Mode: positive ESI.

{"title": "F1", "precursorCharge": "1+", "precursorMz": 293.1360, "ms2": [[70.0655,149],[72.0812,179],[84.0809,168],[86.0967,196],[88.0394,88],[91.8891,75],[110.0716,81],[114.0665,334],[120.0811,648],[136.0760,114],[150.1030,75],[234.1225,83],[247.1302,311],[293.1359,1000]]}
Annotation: C12H17N6O3+ fits the precursor and fragments; [M+H]+ of C12H16N6O3. Structure not assigned. RT = 34 s.
Peak assignments: 70.0655: C4H8N+; 72.0812: C4H10N+; 84.0809: C5H10N+; 86.0967: C5H12N+; 88.0394: C3H6NO2+; 110.0716: C5H8N3+ loss of C7H9N3O3; 114.0665: C4H8N3O+ loss of C8H9N3O2; 120.0811: C8H10N+ loss of C4H7N5O3; 136.0760: C8H10NO+ loss of C4H7N5O2; 150.1030: C8H12N3+ loss of C4H5N3O3; 234.1225: C10H14N6O+•; 247.1302: C11H15N6O+ loss of CH2O2; 293.1359: precursor

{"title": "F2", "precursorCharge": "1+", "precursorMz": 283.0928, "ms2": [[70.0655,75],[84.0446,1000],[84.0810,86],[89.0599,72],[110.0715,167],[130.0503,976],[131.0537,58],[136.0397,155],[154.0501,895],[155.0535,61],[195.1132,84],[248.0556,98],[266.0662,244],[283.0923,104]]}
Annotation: C12H15N2O6+; most likely C12H14N2O6 as [M+H]+. No structure assigned. Class: Carboxylic acids and derivatives. RT = 33 s.
Candidates for C12H14N2O6 [M+H]+, with the chance of each: NC(CCC(=O)Nc1ccc(O)c(C(=O)O)c1)C(=O)O: 0.08; NC(CCC(=O)Nc1cc(C(=O)O)ccc1O)C(=O)O (in silico): 0.06; other: 0.86
Peak assignments: 70.0655: C4H8N+; 84.0446: C4H6NO+ loss of C8H9NO5; 84.0810: C5H10N+ loss of C7H5NO6; 89.0599: C4H9O2+ loss of C8H6N2O4; 130.0503: C5H8NO3+ loss of C7H7NO3; 136.0397: C7H6NO2+ loss of C5H9NO4; 154.0501: C7H8NO3+ loss of C5H7NO3; 195.1132: C10H15N2O2+ loss of C2O4; 248.0556: C12H10NO5+ loss of H2O + NH3; 266.0662: C12H12NO6+ loss of NH3; 283.0923: precursor

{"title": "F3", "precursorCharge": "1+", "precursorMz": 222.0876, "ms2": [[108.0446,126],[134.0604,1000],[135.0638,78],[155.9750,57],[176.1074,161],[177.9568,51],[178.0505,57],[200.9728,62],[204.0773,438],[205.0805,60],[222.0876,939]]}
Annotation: The ion is C10H12N3O3+. RT = 42 s.
Candidates for C10H11N3O3 [M+H]+, with the chance of each: phorbatopsin B, NC1=NC(=O)C(C(O)c2ccc(O)cc2)N1: 0.17; CN1C(=Cc2ccc(CO)o2)C(=O)N=C1N (in silico): 0.03; other: 0.80
Peak assignments: 108.0446: C6H6NO+ loss of C4H6N2O2; 134.0604: C8H8NO+ loss of C2H4N2O2; 178.0505: C9H8NO3+ loss of CH4N2; 204.0773: C10H10N3O2+ loss of H2O; 222.0876: precursor

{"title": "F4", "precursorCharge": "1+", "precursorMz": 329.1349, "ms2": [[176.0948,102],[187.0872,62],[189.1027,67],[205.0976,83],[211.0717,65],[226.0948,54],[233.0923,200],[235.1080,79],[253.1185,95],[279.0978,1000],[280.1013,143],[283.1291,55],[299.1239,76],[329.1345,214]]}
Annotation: C14H21N2O7+; most likely C14H20N2O7 as [M+H]+. No structure assigned. Class: Carboxylic acids and derivatives. RT = 132 s.
Candidates for C14H20N2O7 [M+H]+, with the chance of each: CC=C(NC1=C(OC)C(=NCC(=O)O)CC(O)(CO)C1)C(=O)O: 0.21; COC1=C(NC(C(=O)O)C(C)O)C=C(CO)CC1=NCC(=O)O (in silico): 0.07; other: 0.72
Peak assignments: 176.0948: C10H12N2O+•; 187.0872: C11H11N2O+ loss of C3H10O6; 189.1027: C11H13N2O+ loss of C3H8O6; 205.0976: C11H13N2O2+ loss of C3H8O5; 211.0717: C9H11N2O4+ loss of C5H10O3; 233.0923: C12H13N2O3+ loss of C2H8O4; 235.1080: C12H15N2O3+ loss of C2H6O4; 253.1185: C12H17N2O4+ loss of C2H4O3; 279.0978: C13H15N2O5+ loss of CH6O2; 283.1291: C13H19N2O5+ loss of CH2O2; 299.1239: C13H19N2O6+ loss of CH2O; 329.1345: precursor

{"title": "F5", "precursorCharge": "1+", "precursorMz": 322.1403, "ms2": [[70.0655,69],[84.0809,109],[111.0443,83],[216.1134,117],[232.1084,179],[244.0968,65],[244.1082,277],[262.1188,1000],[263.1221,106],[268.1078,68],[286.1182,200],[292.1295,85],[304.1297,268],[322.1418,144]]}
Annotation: C15H20N3O5+; most likely C15H19N3O5 as [M+H]+. No structure assigned. RT = 35 s.
Peak assignments: 70.0655: C4H8N+; 84.0809: C5H10N+; 111.0443: C6H7O2+; 216.1134: C12H14N3O+ loss of C3H6O4; 232.1084: C12H14N3O2+ loss of C3H6O3; 244.0968: C14H14NO3+ loss of CH6N2O2; 244.1082: C13H14N3O2+ loss of C2H6O3; 262.1188: C13H16N3O3+ loss of C2H4O2; 268.1078: C15H14N3O2+ loss of 3 H2O; 292.1295: C14H18N3O4+ loss of CH2O; 304.1297: C15H18N3O4+ loss of H2O; 322.1418: precursor

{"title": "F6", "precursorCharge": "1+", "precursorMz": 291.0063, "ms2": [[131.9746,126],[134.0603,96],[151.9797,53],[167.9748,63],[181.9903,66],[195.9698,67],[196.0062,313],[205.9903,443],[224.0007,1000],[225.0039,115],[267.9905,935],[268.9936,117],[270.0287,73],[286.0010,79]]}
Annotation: Not annotated. RT = 112 s

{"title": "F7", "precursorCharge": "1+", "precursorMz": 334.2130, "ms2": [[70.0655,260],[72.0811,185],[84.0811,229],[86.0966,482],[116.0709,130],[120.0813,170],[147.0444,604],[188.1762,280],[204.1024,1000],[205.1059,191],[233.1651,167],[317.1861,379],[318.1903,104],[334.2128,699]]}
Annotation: C18H28N3O3+; most likely C18H27N3O3 as [M+H]+. No structure assigned. RT = 134 s.
Candidates for C18H27N3O3 [M+H]+, with the chance of each: CC(=O)NCCCCNCCCNC(=O)C=Cc1ccc(O)cc1 (in silico): 0.12; CC(=O)NCCCNCCCCNC(=O)C=Cc1ccc(O)cc1 (in silico): 0.08; other: 0.80
Peak assignments: 70.0655: C4H8N+; 72.0811: C4H10N+; 84.0811: C5H10N+; 86.0966: C5H12N+; 116.0709: C5H10NO2+; 120.0813: C8H10N+; 147.0444: C9H7O2+ loss of C9H21N3O; 188.1762: C9H22N3O+ loss of C9H6O2; 204.1024: C12H14NO2+ loss of C6H14N2O; 233.1651: C14H21N2O+ loss of C4H7NO2; 317.1861: C18H25N2O3+ loss of NH3; 334.2128: precursor

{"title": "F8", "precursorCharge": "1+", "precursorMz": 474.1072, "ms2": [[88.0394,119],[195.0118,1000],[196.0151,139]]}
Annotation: No annotation. RT = 90 s

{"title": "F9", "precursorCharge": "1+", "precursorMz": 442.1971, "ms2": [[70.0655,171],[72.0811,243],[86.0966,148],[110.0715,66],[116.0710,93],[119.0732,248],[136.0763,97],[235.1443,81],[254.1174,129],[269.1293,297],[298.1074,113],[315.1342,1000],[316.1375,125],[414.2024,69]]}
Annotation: C23H28N3O6+; most likely C23H27N3O6 as [M+H]+. No structure assigned. Class: Carboxylic acids and derivatives. RT = 137 s.
Candidates for C23H27N3O6 [M+H]+, with the chance of each: CC(C)C1NC(=O)C(N)Cc2ccc(O)c(c2)Oc2ccc(cc2)CC(C(=O)O)NC1=O (in silico): 0.17; CCCC1NC(=O)C(N)Cc2ccc(O)c(c2)Oc2ccc(cc2)CC(C(=O)O)NC1=O (in silico): 0.03; other: 0.80
Peak assignments: 70.0655: C4H8N+; 72.0811: C4H10N+; 86.0966: C5H12N+; 110.0715: C5H8N3+; 116.0710: C5H10NO2+; 119.0732: C8H9N+•; 136.0763: C8H10NO+; 235.1443: C13H19N2O2+; 254.1174: C16H16NO2+ loss of C7H12N2O4; 269.1293: C16H17N2O2+ loss of C7H11NO4; 298.1074: C17H16NO4+ loss of C6H12N2O2; 315.1342: C17H19N2O4+ loss of C6H9NO2; 414.2024: C22H28N3O5+ loss of CO

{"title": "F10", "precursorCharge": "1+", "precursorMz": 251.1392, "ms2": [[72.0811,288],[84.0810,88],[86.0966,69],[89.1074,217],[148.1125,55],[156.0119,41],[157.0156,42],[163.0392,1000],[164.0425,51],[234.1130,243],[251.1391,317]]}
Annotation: Level 3: C13H18N2O3 | [M+H]+ | Caffeoyl putrescin or isomer | NCCCCNC(=O)C=Cc1ccc(O)c(O)c1. Belongs to Phenylpropanoids and polyketides / Cinnamic acids and derivatives. RT = 44 s.
Peak assignments: 72.0811: C4H10N+ loss of C9H9NO3; 89.1074: C4H13N2+ loss of C9H6O3; 163.0392: C9H7O3+ loss of C4H12N2; 234.1130: C13H16NO3+ loss of NH3; 251.1391: precursor

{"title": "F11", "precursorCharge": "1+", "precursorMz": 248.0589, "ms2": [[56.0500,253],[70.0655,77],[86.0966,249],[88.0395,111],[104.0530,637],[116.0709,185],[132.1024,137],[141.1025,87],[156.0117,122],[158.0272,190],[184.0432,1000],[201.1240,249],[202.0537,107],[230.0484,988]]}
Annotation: C9H14NO5S+; most likely C9H13NO5S as [M+H]+. No structure assigned. Class: Carboxylic acids and derivatives. RT = 35 s.
Candidates for C9H13NO5S [M+H]+, with the chance of each: CSCCC(NC(=O)C=CC(=O)O)C(=O)O: 0.33; C=C(C(=O)O)C(=O)NC(CCSC)C(=O)O (in silico): 0.04; other: 0.63
Peak assignments: 56.0500: C3H6N+ loss of C6H8O5S; 70.0655: C4H8N+ loss of C5H6O5S; 86.0966: C5H12N+ loss of C4H2O5S; 88.0395: C3H6NO2+ loss of C6H8O3S; 104.0530: C4H10NS+ loss of C5H4O5; 116.0709: C5H10NO2+ loss of C4H4O3S; 132.1024: C6H14NO2+ loss of C3O3S; 156.0117: C6H6NO2S+ loss of C3H8O3; 158.0272: C6H8NO2S+ loss of C3H6O3; 184.0432: C8H10NO2S+ loss of CH2O2 + H2O; 202.0537: C8H12NO3S+ loss of CH2O2; 230.0484: C9H12NO4S+ loss of H2O

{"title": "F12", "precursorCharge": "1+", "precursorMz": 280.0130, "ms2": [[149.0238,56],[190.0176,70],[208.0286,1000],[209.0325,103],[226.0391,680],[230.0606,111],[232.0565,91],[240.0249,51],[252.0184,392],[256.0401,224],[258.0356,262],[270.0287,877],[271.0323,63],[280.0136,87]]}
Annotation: Not annotated. RT = 114 s

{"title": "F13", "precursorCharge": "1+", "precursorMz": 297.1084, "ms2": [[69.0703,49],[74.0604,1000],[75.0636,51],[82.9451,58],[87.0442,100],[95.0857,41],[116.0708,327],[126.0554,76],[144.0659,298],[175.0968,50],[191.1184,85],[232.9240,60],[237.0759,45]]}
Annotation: C13H17N2O6+; most likely C13H16N2O6 as [M+H]+. No structure assigned. RT = 95 s.
Peak assignments: 69.0703: C5H9+; 74.0604: C3H8NO+; 87.0442: C4H7O2+; 95.0857: C7H11+; 116.0708: C5H10NO2+ loss of C8H7NO4; 126.0554: C6H8NO2+ loss of C7H9NO4; 144.0659: C6H10NO3+ loss of C7H7NO3; 191.1184: C11H15N2O+ loss of C2H2O5; 237.0759: C12H13O5+ loss of CH4N2O

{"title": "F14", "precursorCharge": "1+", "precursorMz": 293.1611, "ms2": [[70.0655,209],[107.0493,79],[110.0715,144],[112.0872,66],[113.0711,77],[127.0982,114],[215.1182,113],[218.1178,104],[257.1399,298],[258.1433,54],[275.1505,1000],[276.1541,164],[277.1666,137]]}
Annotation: The ion is C14H21N4O3+. Another ion of the same compound would help confirm this. RT = 42 s.
Peak assignments: 70.0655: C4H8N+; 107.0493: C7H7O+ loss of C7H14N4O2; 110.0715: C5H8N3+ loss of C9H13NO3; 112.0872: C5H10N3+ loss of C9H11NO3; 113.0711: C5H9N2O+ loss of C9H12N2O2; 127.0982: C5H11N4+ loss of C9H10O3; 215.1182: C13H15N2O+ loss of CH6N2O2; 218.1178: C13H16NO2+ loss of CH5N3O; 257.1399: C14H17N4O+ loss of 2 H2O; 275.1505: C14H19N4O2+ loss of H2O

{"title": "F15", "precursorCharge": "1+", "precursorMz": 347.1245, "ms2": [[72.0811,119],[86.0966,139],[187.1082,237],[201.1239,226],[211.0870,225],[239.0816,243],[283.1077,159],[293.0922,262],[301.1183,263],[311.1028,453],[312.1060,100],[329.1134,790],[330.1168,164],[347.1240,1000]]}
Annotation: Tentative composition C17H19N2O6+. RT = 133 s.
Candidates for C17H18N2O6 [M+H]+, with the chance of each: O=C(O)c1cc2c([nH]c3ccccc32)c(C(O)CC(O)C(O)CO)n1 (in silico): 0.11; other: 0.89
Peak assignments: 72.0811: C4H10N+; 86.0966: C5H12N+; 211.0870: C13H11N2O+ loss of C4H8O5; 239.0816: C14H11N2O2+ loss of C3H8O4; 283.1077: C16H15N2O3+ loss of CH2O2 + H2O; 293.0922: C17H13N2O3+ loss of 3 H2O; 301.1183: C16H17N2O4+ loss of CH2O2; 311.1028: C17H15N2O4+ loss of 2 H2O; 329.1134: C17H17N2O5+ loss of H2O; 347.1240: precursor

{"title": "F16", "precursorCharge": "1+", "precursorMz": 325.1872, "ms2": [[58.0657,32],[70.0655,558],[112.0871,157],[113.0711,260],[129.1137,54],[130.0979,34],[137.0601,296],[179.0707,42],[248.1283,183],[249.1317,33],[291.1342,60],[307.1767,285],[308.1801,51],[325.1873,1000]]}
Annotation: The ion is C15H25N4O4+. Class: Phenols. RT = 64 s.
Candidates for C15H24N4O4 [M+H]+, with the chance of each: COc1cc(CCC(=O)NCCC(O)CNC(=N)N)ccc1O (in silico): 0.13; other: 0.87
Peak assignments: 58.0657: C3H8N+; 70.0655: C4H8N+; 112.0871: C5H10N3+; 113.0711: C5H9N2O+; 129.1137: C5H13N4+ loss of C10H12O4; 130.0979: C5H12N3O+ loss of C10H13NO3; 137.0601: C8H9O2+ loss of C7H16N4O2; 179.0707: C10H11O3+ loss of C5H14N4O; 248.1283: C14H18NO3+ loss of CH7N3O; 307.1767: C15H23N4O3+ loss of H2O; 325.1873: precursor

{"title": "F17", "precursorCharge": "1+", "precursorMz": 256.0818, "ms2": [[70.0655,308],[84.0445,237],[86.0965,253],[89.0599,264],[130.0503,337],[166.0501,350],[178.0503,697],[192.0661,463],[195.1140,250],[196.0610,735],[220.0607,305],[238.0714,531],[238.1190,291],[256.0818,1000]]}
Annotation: C11H14NO6+; most likely C11H13NO6 as [M+H]+. No structure assigned. RT = 32 s.
Peak assignments: 70.0655: C4H8N+ loss of C7H6O6; 84.0445: C4H6NO+ loss of C7H8O5; 89.0599: C4H9O2+ loss of C7H5NO4; 130.0503: C5H8NO3+ loss of C6H6O3; 166.0501: C8H8NO3+ loss of C3H6O3; 178.0503: C9H8NO3+ loss of C2H6O3; 192.0661: C10H10NO3+ loss of CH2O2 + H2O; 196.0610: C9H10NO4+ loss of C2H4O2; 220.0607: C11H10NO4+ loss of 2 H2O; 238.0714: C11H12NO5+ loss of H2O; 256.0818: precursor

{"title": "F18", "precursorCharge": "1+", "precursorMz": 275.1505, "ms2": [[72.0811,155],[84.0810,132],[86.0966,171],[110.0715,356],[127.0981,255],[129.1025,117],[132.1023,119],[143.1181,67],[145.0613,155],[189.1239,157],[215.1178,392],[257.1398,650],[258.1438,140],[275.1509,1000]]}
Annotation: The ion is C14H19N4O2+. RT = 43 s.
Peak assignments: 72.0811: C4H10N+; 84.0810: C5H10N+ loss of C9H9N3O2; 86.0966: C5H12N+ loss of C9H7N3O2; 110.0715: C5H8N3+ loss of C9H11NO2; 127.0981: C5H11N4+ loss of C9H8O2; 129.1025: C6H13N2O+ loss of C8H6N2O; 132.1023: C6H14NO2+ loss of C8H5N3; 143.1181: C7H15N2O+ loss of C7H4N2O; 215.1178: C13H15N2O+ loss of CH4N2O; 257.1398: C14H17N4O+ loss of H2O; 275.1509: precursor

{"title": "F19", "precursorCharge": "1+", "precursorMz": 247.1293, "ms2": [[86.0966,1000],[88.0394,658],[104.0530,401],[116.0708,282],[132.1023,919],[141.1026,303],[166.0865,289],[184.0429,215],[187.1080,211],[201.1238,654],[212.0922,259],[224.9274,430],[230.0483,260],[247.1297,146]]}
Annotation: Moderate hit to aspartylleucine, CC(C)CC(NC(=O)C(N)CC(=O)O)C(=O)O; C10H18N2O5 as [M+H]+. The formula is firmer than the structure. Compound class: Organic acids and derivatives / Carboxylic acids and derivatives. RT = 39 s.
Peak assignments: 86.0966: C5H12N+ loss of C5H7NO5; 88.0394: C3H6NO2+ loss of C7H13NO3; 116.0708: C5H10NO2+ loss of C5H9NO3; 132.1023: C6H14NO2+ loss of C4H5NO3; 141.1026: C7H13N2O+ loss of C3H6O4; 166.0865: C9H12NO2+ loss of CH7NO3; 187.1080: C8H15N2O3+ loss of C2H4O2; 201.1238: C9H17N2O3+ loss of CH2O2; 212.0922: C10H14NO4+ loss of H2O + NH3; 247.1297: precursor

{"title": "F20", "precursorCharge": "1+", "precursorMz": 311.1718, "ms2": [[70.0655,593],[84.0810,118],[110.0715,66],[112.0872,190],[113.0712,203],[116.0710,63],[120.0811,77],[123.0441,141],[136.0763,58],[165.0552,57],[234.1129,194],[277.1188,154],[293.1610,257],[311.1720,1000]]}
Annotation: The ion is C14H23N4O4+. RT = 31 s.
Peak assignments: 70.0655: C4H8N+; 84.0810: C5H10N+; 110.0715: C5H8N3+; 112.0872: C5H10N3+ loss of C9H13NO4; 113.0712: C5H9N2O+ loss of C9H14N2O3; 116.0710: C5H10NO2+ loss of C9H13N3O2; 120.0811: C8H10N+ loss of C6H13N3O4; 123.0441: C7H7O2+ loss of C7H16N4O2; 136.0763: C8H10NO+ loss of C6H13N3O3; 165.0552: C9H9O3+ loss of C5H14N4O; 234.1129: C13H16NO3+ loss of CH7N3O; 293.1610: C14H21N4O3+ loss of H2O; 311.1720: precursor

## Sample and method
Source: Homo sapiens
Mass spectrometer: Q Exactive
Preparation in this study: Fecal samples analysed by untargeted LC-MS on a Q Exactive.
Material: feces
Clinical group: inflammatory bowel disease
Study: IBD Stool Samples Metabolomics
